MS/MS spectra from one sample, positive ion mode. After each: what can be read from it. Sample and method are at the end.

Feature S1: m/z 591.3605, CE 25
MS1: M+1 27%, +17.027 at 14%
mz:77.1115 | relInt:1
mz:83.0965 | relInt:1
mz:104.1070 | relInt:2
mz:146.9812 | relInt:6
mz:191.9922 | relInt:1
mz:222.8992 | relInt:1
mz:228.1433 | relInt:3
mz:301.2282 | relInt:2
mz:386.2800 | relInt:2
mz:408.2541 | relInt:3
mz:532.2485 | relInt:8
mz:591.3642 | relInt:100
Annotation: Not annotated. tR 3.8 min.

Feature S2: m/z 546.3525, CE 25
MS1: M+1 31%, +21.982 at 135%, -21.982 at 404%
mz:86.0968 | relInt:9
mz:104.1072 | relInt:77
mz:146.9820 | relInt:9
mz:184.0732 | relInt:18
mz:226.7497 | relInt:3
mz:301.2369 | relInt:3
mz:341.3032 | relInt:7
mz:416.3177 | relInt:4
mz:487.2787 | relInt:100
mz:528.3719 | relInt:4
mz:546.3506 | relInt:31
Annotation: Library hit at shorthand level: LPC 18:0 | C26H54NO7P | [M+Na]+. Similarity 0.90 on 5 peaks. tR 3.8 min.
Peaks: 104.1072 C5H14NO+ | 146.9820 C2H5NaO4P+ | 487.2787 C23H45NaO7P+ (loss of C3H9N) | 546.3506 C26H54NNaO7P+ precursor

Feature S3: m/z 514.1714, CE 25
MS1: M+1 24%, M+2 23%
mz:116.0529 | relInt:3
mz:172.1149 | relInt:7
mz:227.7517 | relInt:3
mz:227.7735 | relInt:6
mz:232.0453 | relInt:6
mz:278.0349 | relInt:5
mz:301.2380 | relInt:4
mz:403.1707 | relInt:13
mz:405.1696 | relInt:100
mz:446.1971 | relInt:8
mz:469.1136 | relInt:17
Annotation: Unassigned. tR 3.8 min.

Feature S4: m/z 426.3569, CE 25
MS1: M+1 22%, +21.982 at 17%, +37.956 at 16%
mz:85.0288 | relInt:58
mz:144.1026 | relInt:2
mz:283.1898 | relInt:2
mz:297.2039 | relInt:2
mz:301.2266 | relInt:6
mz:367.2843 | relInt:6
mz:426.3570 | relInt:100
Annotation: CAR 18:1, C25H47NO4, [M+H]+; acylcarnitine by its class-specific fragments. tR 3.8 min.
Peaks: 85.0288 C4H5O2+ | 367.2843 C22H39O4+ (loss of C3H9N) | 426.3570 C25H48NO4+ precursor

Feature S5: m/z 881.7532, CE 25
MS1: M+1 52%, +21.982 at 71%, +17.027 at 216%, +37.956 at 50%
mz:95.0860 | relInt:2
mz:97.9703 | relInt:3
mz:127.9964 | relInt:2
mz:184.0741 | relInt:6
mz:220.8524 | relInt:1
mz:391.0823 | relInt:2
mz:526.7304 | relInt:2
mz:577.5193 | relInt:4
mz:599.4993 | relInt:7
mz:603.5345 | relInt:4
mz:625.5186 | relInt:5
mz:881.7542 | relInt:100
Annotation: Not annotated. tR 3.8 min.

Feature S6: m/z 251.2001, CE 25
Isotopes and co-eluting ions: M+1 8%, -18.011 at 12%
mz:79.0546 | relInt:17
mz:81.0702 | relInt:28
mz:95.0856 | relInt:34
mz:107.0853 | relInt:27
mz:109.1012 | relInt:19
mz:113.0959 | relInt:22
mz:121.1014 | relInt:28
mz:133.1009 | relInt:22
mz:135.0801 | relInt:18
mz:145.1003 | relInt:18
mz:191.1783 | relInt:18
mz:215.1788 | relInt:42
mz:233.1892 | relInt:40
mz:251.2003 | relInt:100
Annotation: The ion is C16H27O2+. tR 3.8 min.
Peaks: 79.0546 C6H7+ (loss of C10H20O2) | 81.0702 C6H9+ (loss of C10H18O2) | 95.0856 C7H11+ (loss of C9H16O2) | 107.0853 C8H11+ (loss of C8H16O2) | 109.1012 C8H13+ (loss of C8H14O2) | 113.0959 C7H13O+ (loss of C9H14O) | 121.1014 C9H13+ (loss of C7H14O2) | 133.1009 C10H13+ (loss of C6H14O2) | 135.0801 C9H11O+ (loss of C7H16O) | 215.1788 C16H23+ (loss of 2 H2O) | 251.2003 C16H27O2+ precursor
Structure candidates for C16H26O2 [M+H]+, most likely first: Sclareolide, CC1(C)CCCC2(C)C1CCC1(C)OC(=O)CC12, p=0.10 | none of these, p=0.90

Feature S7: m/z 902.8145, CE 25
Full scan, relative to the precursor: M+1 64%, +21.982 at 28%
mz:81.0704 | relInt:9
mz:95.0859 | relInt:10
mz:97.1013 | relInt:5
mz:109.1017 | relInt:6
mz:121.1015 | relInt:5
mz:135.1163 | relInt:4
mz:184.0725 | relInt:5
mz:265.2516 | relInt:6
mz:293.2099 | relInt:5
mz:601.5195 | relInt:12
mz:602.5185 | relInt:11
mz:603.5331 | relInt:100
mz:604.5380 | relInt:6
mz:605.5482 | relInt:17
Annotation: triacylglycerol; TG 54:3; C57H104O6; [M+NH4]+. Sum composition; the individual chains are not resolved. tR 3.8 min.
Peaks: 81.0704 C6H9+ | 95.0859 C7H11+ | 97.1013 C7H13+ | 109.1017 C8H13+ | 121.1015 C9H13+ | 135.1163 C10H15+ | 601.5195 C39H69O4+ | 603.5331 C39H71O4+

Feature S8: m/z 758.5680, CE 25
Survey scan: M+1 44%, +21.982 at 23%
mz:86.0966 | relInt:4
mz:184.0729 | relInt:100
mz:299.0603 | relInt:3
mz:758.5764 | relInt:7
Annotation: phosphatidylcholine; PC 34:2; C42H80NO8P; [M+H]+. Sum composition; the individual chains are not resolved. tR 3.8 min.
Peaks: 184.0729 C5H15NO4P+ | 758.5764 C42H81NO8P+ precursor

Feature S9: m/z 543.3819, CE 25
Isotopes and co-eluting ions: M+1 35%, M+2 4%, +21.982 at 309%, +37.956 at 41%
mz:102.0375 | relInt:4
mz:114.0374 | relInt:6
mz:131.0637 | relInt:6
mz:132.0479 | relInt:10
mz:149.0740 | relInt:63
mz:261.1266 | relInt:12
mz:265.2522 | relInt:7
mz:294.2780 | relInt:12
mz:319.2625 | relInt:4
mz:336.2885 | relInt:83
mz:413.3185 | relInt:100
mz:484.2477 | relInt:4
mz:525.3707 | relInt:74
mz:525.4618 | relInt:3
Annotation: Ion C29H55N2O5S+, likely [M+H]+ of C29H54N2O5S; structure open. tR 3.8 min.
Peaks: 114.0374 C5H8NS+ | 131.0637 C5H11N2S+ | 132.0479 C5H10NOS+ | 149.0740 C5H13N2OS+ | 261.1266 C11H21N2O3S+ | 265.2522 C18H33O+ | 319.2625 C21H35O2+ | 525.3707 C29H53N2O4S+ (loss of H2O)
Structure candidates for C29H54N2O5S [M+H]+, most likely first: CCCCCCCCC=CCCCCCCCC(=O)SCCNC(=O)CCNC(=O)C(O)C(C)(C)CO (in silico), p=0.17 | none of these, p=0.83

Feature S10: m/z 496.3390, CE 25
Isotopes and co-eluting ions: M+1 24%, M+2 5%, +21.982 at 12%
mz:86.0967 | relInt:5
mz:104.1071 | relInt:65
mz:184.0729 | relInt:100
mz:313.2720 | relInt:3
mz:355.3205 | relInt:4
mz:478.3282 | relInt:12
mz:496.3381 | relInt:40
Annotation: Lipid: LPC 16:0 (C24H50NO7P, [M+H]+). Branching and the place of the chain on the backbone are not determined. tR 3.8 min.
Peaks: 86.0967 C5H12N+ | 104.1071 C5H14NO+ | 184.0729 C5H15NO4P+ | 478.3282 C24H49NO6P+ (loss of H2O) | 496.3381 C24H51NO7P+ precursor

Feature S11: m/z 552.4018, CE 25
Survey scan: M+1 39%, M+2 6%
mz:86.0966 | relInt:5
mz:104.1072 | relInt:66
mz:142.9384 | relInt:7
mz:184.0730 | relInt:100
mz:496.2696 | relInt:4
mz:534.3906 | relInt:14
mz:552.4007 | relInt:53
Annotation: LPC 20:0, C28H58NO7P, [M+H]+; lysophosphatidylcholine by its class-specific fragments. The spectrum gives chain length, not branching or attachment site. tR 3.8 min.
Peaks: 86.0966 C5H12N+ | 104.1072 C5H14NO+ | 184.0730 C5H15NO4P+ | 534.3906 C28H57NO6P+ (loss of H2O) | 552.4007 C28H59NO7P+ precursor

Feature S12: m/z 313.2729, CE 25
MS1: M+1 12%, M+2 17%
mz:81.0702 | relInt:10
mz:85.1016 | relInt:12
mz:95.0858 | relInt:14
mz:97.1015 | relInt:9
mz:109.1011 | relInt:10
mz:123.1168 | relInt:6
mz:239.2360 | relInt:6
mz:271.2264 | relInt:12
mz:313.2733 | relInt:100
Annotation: The ion is C19H37O3+. May be an in-source fragment. tR 3.8 min.
Peaks: 81.0702 C6H9+ | 85.1016 C6H13+ | 95.0858 C7H11+ | 97.1015 C7H13+ | 109.1011 C8H13+ | 123.1168 C9H15+ (loss of C10H22O3) | 271.2264 C16H31O3+ (loss of C3H6) | 313.2733 C19H37O3+ precursor

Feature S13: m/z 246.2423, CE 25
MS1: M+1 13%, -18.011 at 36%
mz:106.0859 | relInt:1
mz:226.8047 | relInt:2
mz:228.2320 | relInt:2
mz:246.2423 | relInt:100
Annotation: The ion is C14H32NO2+. tR 3.8 min.
Peaks: 106.0859 C4H12NO2+ (loss of C10H20) | 228.2320 C14H30NO+ (loss of H2O) | 246.2423 C14H32NO2+ precursor
Structure candidates for C14H28O2 [M+NH4]+, most likely first: Myristic acid, CCCCCCCCCCCCCC(=O)O, p=0.27 | none of these, p=0.73

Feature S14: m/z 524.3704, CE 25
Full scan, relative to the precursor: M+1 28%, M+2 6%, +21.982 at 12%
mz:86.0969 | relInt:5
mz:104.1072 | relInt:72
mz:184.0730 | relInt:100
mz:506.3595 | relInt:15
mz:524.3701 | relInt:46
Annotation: lysophosphatidylcholine; LPC 18:0; C26H54NO7P; [M+H]+. Branching and the place of the chain on the backbone are not determined. tR 3.8 min.
Peaks: 86.0969 C5H12N+ | 104.1072 C5H14NO+ | 184.0730 C5H15NO4P+ | 506.3595 C26H53NO6P+ (loss of H2O) | 524.3701 C26H55NO7P+ precursor

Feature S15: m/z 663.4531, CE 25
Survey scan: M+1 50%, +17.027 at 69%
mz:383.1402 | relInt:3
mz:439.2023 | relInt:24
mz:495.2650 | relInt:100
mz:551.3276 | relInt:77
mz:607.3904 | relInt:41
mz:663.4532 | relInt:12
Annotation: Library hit: Tris(2,4-di-tert-butylphenyl)phosphate; C42H63O4P; [M+H]+; CC(C)(C)c1ccc(OP(=O)(Oc2ccc(C(C)(C)C)cc2C(C)(C)C)Oc2ccc(C(C)(C)C)cc2C(C)(C)C)c(C(C)(C)C)c1. Stereochemistry is not determined. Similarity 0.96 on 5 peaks. tR 3.8 min.
Peaks: 383.1402 C22H24O4P+ | 439.2023 C26H32O4P+ | 495.2650 C30H40O4P+ (loss of C12H24) | 551.3276 C34H48O4P+ (loss of C8H16) | 607.3904 C38H56O4P+ (loss of C4H8) | 663.4532 C42H64O4P+ precursor

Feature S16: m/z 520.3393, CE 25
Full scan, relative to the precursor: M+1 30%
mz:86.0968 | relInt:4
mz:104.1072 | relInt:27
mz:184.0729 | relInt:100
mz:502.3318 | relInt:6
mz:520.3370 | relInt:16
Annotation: [M+H]+ of LPC 18:2, C26H50NO7P (rule-based lipid annotation). tR 3.8 min.
Peaks: 104.1072 C5H14NO+ | 184.0729 C5H15NO4P+ | 502.3318 C26H49NO6P+ (loss of H2O) | 520.3370 C26H51NO7P+ precursor

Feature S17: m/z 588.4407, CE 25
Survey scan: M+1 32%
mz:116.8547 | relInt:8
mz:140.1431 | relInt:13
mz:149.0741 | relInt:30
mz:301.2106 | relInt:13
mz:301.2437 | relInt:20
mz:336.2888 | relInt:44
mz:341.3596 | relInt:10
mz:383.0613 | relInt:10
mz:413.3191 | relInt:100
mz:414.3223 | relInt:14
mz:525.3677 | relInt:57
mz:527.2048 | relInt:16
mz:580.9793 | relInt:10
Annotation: No confident match or formula. tR 3.8 min.

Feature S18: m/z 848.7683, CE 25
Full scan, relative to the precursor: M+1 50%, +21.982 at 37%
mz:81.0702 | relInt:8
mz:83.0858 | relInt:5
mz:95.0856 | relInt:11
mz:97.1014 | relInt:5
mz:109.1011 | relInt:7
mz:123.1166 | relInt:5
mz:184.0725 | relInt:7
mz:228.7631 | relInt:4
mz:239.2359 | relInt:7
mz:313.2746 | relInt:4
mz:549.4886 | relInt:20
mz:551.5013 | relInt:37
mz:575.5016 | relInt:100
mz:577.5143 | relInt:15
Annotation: Lipid: TG 50:2 (C53H98O6, [M+NH4]+). tR 3.9 min.
Peaks: 81.0702 C6H9+ | 83.0858 C6H11+ | 95.0856 C7H11+ | 97.1014 C7H13+ | 109.1011 C8H13+ | 123.1166 C9H15+ | 313.2746 C19H37O3+ | 549.4886 C35H65O4+

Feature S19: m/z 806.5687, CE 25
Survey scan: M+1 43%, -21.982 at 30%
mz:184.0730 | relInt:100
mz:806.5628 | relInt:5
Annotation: Lipid: PC 38:6 (C46H80NO8P, [M+H]+). tR 3.9 min.
Peaks: 184.0730 C5H15NO4P+ | 806.5628 C46H81NO8P+ precursor

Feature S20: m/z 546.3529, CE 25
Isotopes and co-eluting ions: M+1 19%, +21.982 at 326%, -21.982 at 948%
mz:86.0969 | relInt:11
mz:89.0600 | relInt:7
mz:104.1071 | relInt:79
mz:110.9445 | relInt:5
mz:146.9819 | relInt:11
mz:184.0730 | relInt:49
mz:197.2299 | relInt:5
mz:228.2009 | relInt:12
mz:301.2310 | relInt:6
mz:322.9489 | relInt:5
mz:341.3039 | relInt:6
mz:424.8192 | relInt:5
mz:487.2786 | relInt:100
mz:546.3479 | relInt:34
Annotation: Level 3: C26H54NO7P | [M+Na]+ | LPC 18:0 or isomer. Branching and the place of the chain on the backbone are not determined. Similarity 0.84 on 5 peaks. tR 3.9 min.
Peaks: 104.1071 C5H14NO+ | 146.9819 C2H5NaO4P+ | 487.2786 C23H45NaO7P+ (loss of C3H9N) | 546.3479 C26H54NNaO7P+ precursor

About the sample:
Organism or sample type: Mus musculus
MS platform: Thermo Q Exactive Plus Orbitrap
Study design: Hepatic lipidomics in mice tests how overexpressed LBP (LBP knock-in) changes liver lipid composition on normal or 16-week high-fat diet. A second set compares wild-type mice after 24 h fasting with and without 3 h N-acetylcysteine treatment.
Sample metadata: treatment: 24 h fasting then N-acetylcysteine; time: 3 h NAC; method: positive mode, reversed phase C18; genotype: wild type; material: liver
Dataset: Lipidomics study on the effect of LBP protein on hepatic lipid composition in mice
